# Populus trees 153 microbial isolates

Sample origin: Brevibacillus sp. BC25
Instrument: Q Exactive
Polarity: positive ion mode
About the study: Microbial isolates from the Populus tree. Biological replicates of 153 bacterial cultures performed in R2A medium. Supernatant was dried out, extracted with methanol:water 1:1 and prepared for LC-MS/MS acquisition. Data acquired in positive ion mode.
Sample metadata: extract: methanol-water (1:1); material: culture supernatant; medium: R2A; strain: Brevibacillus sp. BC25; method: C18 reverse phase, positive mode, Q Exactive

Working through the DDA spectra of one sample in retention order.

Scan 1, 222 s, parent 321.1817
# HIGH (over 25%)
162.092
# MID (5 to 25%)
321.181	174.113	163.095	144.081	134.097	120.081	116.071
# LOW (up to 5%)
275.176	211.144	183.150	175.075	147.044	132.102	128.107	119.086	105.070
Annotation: C17H25N2O4+; most likely C17H24N2O4 as [M+H]+. No structure assigned. Class: Carboxylic acids and derivatives. Confidence 0.94.

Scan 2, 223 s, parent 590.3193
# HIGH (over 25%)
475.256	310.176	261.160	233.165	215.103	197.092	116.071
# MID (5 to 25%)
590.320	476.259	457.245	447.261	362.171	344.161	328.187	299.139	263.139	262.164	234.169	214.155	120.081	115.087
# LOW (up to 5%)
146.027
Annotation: C29H44N5O8+; most likely C29H43N5O8 as [M+H]+. No structure assigned. Confidence 1.00.

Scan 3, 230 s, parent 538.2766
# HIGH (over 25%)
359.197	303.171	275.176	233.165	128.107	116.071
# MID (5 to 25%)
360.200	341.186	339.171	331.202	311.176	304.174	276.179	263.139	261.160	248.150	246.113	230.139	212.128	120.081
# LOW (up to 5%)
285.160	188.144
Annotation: C26H40N3O9+; most likely C26H39N3O9 as [M+H]+. No structure assigned. Class: Carboxylic acids and derivatives. Confidence 0.93.

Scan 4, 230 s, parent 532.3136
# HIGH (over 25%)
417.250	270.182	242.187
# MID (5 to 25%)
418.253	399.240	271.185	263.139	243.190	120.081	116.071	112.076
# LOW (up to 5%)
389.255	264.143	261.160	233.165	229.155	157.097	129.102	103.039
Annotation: C27H42N5O6+; most likely C27H41N5O6 as [M+H]+. No structure assigned. Confidence 1.00.

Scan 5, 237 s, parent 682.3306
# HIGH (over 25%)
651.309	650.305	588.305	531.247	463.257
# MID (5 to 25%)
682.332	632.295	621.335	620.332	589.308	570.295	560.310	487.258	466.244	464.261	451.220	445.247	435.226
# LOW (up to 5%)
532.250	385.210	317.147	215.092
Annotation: No annotation.

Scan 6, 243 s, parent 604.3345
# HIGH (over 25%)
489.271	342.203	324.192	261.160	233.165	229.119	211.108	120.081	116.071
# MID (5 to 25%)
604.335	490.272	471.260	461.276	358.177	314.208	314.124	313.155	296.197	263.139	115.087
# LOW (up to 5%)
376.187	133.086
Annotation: C30H46N5O8+; most likely C30H45N5O8 as [M+H]+. No structure assigned. Confidence 0.99.

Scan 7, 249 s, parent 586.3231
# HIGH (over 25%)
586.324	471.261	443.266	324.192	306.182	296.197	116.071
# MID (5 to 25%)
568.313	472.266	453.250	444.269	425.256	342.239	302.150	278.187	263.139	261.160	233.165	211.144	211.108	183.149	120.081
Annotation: C30H44N5O7+; most likely C30H43N5O7 as [M+H]+. No structure assigned. Confidence 0.98.

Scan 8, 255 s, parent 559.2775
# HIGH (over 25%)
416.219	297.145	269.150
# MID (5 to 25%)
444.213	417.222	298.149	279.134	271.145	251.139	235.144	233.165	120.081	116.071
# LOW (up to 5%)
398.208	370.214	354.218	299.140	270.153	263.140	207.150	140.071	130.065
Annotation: Composition C28H39N4O8+; not identified further. Class: Carboxylic acids and derivatives. Confidence 0.94.

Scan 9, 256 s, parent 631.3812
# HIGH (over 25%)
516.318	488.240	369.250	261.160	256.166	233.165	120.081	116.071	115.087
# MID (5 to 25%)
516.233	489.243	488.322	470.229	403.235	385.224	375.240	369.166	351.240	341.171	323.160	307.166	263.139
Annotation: C32H51N6O7+; most likely C32H50N6O7 as [M+H]+. No structure assigned. Confidence 0.98.

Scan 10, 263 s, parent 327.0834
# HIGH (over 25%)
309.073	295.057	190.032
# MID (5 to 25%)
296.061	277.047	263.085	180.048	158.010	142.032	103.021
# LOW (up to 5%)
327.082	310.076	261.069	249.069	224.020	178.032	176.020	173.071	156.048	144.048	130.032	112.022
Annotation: C14H19N2O3S2+; most likely C14H18N2O3S2 as [M+H]+. No structure assigned. Confidence 0.98.
Structure candidates for C14H18N2O3S2 [M+H]+, most likely first: 0.20 COC(O)C1CSC(C2CSC(c3ccccc3O)=N2)N1 (in silico); 0.80 something else

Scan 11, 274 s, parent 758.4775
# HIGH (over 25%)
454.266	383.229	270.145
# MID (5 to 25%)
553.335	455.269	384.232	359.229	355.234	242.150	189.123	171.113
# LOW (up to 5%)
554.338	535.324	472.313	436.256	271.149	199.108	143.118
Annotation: No annotation.

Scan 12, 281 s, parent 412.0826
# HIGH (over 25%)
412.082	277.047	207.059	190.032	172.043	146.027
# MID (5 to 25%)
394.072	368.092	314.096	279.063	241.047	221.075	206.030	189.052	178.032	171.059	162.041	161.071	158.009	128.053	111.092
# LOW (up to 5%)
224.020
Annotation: C17H22N3O3S3+; most likely C17H21N3O3S3 as [M+H]+. No structure assigned. Class: Carboxylic acids and derivatives. Confidence 0.94.
Structure candidates for C17H21N3O3S3 [M+H]+, most likely first: 0.05 CN1C(C(=O)O)CSC1C1CSC(C2CSC(c3ccccc3O)=N2)N1 (in silico); 0.05 CC1(C(=O)O)CSC(C2CSC(C3CSC(c4ccccc4O)=N3)N2)N1 (in silico); 0.90 something else

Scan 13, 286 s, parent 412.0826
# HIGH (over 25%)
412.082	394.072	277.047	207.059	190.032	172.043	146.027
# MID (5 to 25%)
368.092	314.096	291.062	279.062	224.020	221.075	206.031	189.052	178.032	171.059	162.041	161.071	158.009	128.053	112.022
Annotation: C17H22N3O3S3+; most likely C17H21N3O3S3 as [M+H]+. No structure assigned. Class: Carboxylic acids and derivatives. Confidence 0.94.
Structure candidates for C17H21N3O3S3 [M+H]+, most likely first: 0.05 CN1C(C(=O)O)CSC1C1CSC(C2CSC(c3ccccc3O)=N2)N1 (in silico); 0.05 CC1(C(=O)O)CSC(C2CSC(C3CSC(c4ccccc4O)=N3)N2)N1 (in silico); 0.90 something else

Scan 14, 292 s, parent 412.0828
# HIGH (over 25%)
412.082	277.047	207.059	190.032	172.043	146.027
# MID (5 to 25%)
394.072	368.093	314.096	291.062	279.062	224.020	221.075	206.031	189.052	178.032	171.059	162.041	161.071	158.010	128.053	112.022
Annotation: C17H22N3O3S3+; most likely C17H21N3O3S3 as [M+H]+. No structure assigned. Class: Carboxylic acids and derivatives. Confidence 0.94.
Structure candidates for C17H21N3O3S3 [M+H]+, most likely first: 0.05 CN1C(C(=O)O)CSC1C1CSC(C2CSC(c3ccccc3O)=N2)N1 (in silico); 0.05 CC1(C(=O)O)CSC(C2CSC(C3CSC(c4ccccc4O)=N3)N2)N1 (in silico); 0.90 something else

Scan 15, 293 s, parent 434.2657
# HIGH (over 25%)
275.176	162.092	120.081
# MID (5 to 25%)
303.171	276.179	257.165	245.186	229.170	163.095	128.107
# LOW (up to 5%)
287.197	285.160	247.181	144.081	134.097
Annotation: C23H36N3O5+; most likely C23H35N3O5 as [M+H]+. No structure assigned. Confidence 0.99.

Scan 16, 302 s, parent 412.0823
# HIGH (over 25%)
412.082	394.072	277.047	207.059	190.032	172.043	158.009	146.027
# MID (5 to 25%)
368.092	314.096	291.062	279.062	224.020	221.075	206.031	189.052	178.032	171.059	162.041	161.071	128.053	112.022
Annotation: C17H22N3O3S3+; most likely C17H21N3O3S3 as [M+H]+. No structure assigned. Class: Carboxylic acids and derivatives. Confidence 0.94.
Structure candidates for C17H21N3O3S3 [M+H]+, most likely first: 0.05 CN1C(C(=O)O)CSC1C1CSC(C2CSC(c3ccccc3O)=N2)N1 (in silico); 0.05 CC1(C(=O)O)CSC(C2CSC(C3CSC(c4ccccc4O)=N3)N2)N1 (in silico); 0.90 something else

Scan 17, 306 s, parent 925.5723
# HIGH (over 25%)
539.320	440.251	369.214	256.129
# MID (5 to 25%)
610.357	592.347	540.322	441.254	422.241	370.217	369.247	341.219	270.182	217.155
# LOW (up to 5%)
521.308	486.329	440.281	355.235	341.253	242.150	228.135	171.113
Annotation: No confident match or formula.

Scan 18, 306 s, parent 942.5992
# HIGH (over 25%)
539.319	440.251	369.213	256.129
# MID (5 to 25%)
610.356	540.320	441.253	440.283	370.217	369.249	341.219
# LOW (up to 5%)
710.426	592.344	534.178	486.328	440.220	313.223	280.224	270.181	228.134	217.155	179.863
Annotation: No annotation.

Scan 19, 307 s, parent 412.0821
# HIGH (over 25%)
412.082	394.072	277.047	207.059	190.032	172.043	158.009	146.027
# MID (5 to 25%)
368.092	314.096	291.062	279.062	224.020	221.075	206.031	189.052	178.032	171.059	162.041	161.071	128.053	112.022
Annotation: C17H22N3O3S3+; most likely C17H21N3O3S3 as [M+H]+. No structure assigned. Class: Carboxylic acids and derivatives. Confidence 0.94.
Structure candidates for C17H21N3O3S3 [M+H]+, most likely first: 0.05 CN1C(C(=O)O)CSC1C1CSC(C2CSC(c3ccccc3O)=N2)N1 (in silico); 0.05 CC1(C(=O)O)CSC(C2CSC(C3CSC(c4ccccc4O)=N3)N2)N1 (in silico); 0.90 something else

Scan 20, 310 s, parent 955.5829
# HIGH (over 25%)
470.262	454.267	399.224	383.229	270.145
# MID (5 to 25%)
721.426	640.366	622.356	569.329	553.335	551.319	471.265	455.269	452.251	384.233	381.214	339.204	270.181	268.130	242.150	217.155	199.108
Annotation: Unassigned.

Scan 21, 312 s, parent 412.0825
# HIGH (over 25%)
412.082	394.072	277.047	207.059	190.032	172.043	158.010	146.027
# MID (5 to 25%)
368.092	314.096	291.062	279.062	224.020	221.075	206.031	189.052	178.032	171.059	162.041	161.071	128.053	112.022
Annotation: C17H22N3O3S3+; most likely C17H21N3O3S3 as [M+H]+. No structure assigned. Class: Carboxylic acids and derivatives. Confidence 0.94.
Structure candidates for C17H21N3O3S3 [M+H]+, most likely first: 0.05 CN1C(C(=O)O)CSC1C1CSC(C2CSC(c3ccccc3O)=N2)N1 (in silico); 0.05 CC1(C(=O)O)CSC(C2CSC(C3CSC(c4ccccc4O)=N3)N2)N1 (in silico); 0.90 something else

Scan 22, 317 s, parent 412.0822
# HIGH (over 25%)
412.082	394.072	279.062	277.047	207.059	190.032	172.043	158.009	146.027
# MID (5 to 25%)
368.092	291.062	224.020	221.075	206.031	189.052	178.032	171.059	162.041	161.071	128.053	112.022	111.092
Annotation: C17H22N3O3S3+; most likely C17H21N3O3S3 as [M+H]+. No structure assigned. Class: Carboxylic acids and derivatives. Confidence 0.94.
Structure candidates for C17H21N3O3S3 [M+H]+, most likely first: 0.05 CN1C(C(=O)O)CSC1C1CSC(C2CSC(c3ccccc3O)=N2)N1 (in silico); 0.05 CC1(C(=O)O)CSC(C2CSC(C3CSC(c4ccccc4O)=N3)N2)N1 (in silico); 0.90 something else

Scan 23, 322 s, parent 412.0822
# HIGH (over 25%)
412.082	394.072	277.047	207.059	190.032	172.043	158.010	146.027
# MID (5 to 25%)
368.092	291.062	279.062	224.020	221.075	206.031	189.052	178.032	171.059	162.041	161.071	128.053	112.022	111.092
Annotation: C17H22N3O3S3+; most likely C17H21N3O3S3 as [M+H]+. No structure assigned. Confidence 0.94.
Structure candidates for C17H21N3O3S3 [M+H]+, most likely first: 0.05 CN1C(C(=O)O)CSC1C1CSC(C2CSC(c3ccccc3O)=N2)N1 (in silico); 0.05 CC1(C(=O)O)CSC(C2CSC(C3CSC(c4ccccc4O)=N3)N2)N1 (in silico); 0.90 something else

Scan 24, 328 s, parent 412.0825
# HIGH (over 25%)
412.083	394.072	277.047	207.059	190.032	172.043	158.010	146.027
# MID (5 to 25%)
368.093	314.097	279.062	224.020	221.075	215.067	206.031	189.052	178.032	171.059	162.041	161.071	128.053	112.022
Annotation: C17H22N3O3S3+; most likely C17H21N3O3S3 as [M+H]+. No structure assigned. Class: Carboxylic acids and derivatives. Confidence 0.94.
Structure candidates for C17H21N3O3S3 [M+H]+, most likely first: 0.05 CN1C(C(=O)O)CSC1C1CSC(C2CSC(c3ccccc3O)=N2)N1 (in silico); 0.05 CC1(C(=O)O)CSC(C2CSC(C3CSC(c4ccccc4O)=N3)N2)N1 (in silico); 0.90 something else

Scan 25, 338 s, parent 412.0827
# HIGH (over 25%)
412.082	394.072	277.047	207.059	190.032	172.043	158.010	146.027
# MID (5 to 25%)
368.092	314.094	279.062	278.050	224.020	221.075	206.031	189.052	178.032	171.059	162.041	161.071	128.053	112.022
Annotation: C17H22N3O3S3+; most likely C17H21N3O3S3 as [M+H]+. No structure assigned. Confidence 0.94.
Structure candidates for C17H21N3O3S3 [M+H]+, most likely first: 0.05 CN1C(C(=O)O)CSC1C1CSC(C2CSC(c3ccccc3O)=N2)N1 (in silico); 0.05 CC1(C(=O)O)CSC(C2CSC(C3CSC(c4ccccc4O)=N3)N2)N1 (in silico); 0.90 something else
